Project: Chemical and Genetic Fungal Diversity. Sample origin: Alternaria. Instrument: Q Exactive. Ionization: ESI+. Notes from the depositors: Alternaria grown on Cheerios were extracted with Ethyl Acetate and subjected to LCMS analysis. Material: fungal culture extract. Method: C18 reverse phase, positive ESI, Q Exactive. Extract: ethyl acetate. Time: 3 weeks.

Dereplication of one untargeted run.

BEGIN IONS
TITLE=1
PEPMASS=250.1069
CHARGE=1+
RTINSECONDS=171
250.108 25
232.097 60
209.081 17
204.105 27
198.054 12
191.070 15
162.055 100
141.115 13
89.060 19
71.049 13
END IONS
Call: Composition C13H16NO4+; not identified further. Confidence 0.99.
Peaks: 250.108 C13H16NO4+ precursor; 232.097 C13H14NO3+ (loss of H2O); 209.081 C11H13O4+ (loss of C2H3N); 198.054 C12H8NO2+ (loss of CH8O2); 191.070 C11H11O3+ (loss of C2H5NO); 162.055 C9H8NO2+ (loss of C4H8O2); 89.060 C4H9O2+ (loss of C9H7NO2); 71.049 C4H7O+ (loss of C9H9NO3)

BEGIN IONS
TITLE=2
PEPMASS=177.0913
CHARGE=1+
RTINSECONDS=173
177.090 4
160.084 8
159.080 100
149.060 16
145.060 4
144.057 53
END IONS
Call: Composition C11H13O2+; not identified further. Confidence 1.00.
Peaks: 177.090 C11H13O2+ precursor; 159.080 C11H11O+ (loss of H2O); 149.060 C9H9O2+ (loss of C2H4); 144.057 C10H8O+•

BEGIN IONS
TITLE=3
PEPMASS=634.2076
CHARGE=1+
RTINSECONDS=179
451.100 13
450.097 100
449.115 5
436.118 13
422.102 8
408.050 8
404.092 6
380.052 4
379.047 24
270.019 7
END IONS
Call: Unassigned.

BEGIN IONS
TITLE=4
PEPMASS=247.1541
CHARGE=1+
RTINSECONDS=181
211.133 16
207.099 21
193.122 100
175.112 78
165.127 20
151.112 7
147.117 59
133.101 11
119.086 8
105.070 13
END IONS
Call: C12H23O5+; most likely C12H22O5 as [M+H]+. No structure assigned. Confidence 0.99.
Ranked candidates for C12H22O5 [M+H]+: 6-hydroxydodecanedioic acid, O=C(O)CCCCCC(O)CCCCC(=O)O: 12%; 5-hydroxydodecanedioic acid, O=C(O)CCCCCCC(O)CCCC(=O)O: 7%; none of these: 81%
Peaks: 211.133 C12H19O3+ (loss of 2 H2O); 193.122 C12H17O2+ (loss of 3 H2O); 175.112 C12H15O+ (loss of H8O4); 165.127 C11H17O+ (loss of CH6O4); 151.112 C10H15O+ (loss of C2H8O4); 147.117 C11H15+ (loss of CH8O5); 133.101 C10H13+ (loss of C2H10O5); 119.086 C9H11+ (loss of C3H12O5); 105.070 C8H9+ (loss of C4H14O5)

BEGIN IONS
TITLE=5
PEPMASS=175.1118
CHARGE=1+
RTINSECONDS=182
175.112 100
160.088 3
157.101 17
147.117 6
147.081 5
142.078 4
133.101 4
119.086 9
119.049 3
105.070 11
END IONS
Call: Composition C12H15O+; not identified further. Possibly formed in the source. Confidence 1.00.
Peaks: 175.112 C12H15O+ precursor; 160.088 C11H12O+•; 157.101 C12H13+ (loss of H2O); 147.117 C11H15+ (loss of CO); 147.081 C10H11O+ (loss of C2H4); 142.078 C11H10+•; 133.101 C10H13+ (loss of C2H2O); 119.086 C9H11+ (loss of C3H4O); 119.049 C8H7O+ (loss of C4H8); 105.070 C8H9+ (loss of C4H6O)

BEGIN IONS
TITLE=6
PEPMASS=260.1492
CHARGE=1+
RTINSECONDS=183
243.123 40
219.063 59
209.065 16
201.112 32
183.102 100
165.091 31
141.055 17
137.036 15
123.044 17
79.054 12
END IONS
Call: C12H22NO5+; most likely C12H18O5 as [M+NH4]+. No structure assigned. Confidence 0.99.
Peaks: 243.123 C12H19O5+ (loss of NH3); 201.112 C10H17O4+ (loss of C2H5NO); 183.102 C10H15O3+ (loss of C2H7NO2); 165.091 C10H13O2+ (loss of C2H9NO3); 141.055 C7H9O3+ (loss of C5H13NO2); 123.044 C7H7O2+ (loss of C5H15NO3); 79.054 C6H7+ (loss of C6H15NO5)

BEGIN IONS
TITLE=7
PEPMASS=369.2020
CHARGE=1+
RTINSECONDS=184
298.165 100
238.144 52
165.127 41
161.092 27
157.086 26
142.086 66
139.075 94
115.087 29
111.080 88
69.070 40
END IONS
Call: Composition C18H29N2O6+; not identified further. Confidence 0.94.
Peaks: 298.165 C15H24NO5+ (loss of C3H5NO); 238.144 C13H20NO3+ (loss of C5H9NO3); 165.127 C11H17O+; 161.092 C6H13N2O3+; 157.086 C8H13O3+; 142.086 C7H12NO2+; 139.075 C8H11O2+; 115.087 C5H11N2O+; 111.080 C7H11O+; 69.070 C5H9+

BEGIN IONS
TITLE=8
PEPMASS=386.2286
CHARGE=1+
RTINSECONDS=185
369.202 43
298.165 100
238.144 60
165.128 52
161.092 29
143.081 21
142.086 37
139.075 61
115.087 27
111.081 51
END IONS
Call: Composition C18H32N3O6+; not identified further. Confidence 0.94.
Peaks: 369.202 C18H29N2O6+ (loss of NH3); 298.165 C15H24NO5+ (loss of C3H8N2O); 238.144 C13H20NO3+ (loss of C5H12N2O3); 165.128 C11H17O+; 161.092 C6H13N2O3+; 143.081 C6H11N2O2+; 142.086 C7H12NO2+; 139.075 C8H11O2+; 115.087 C5H11N2O+; 111.081 C7H11O+
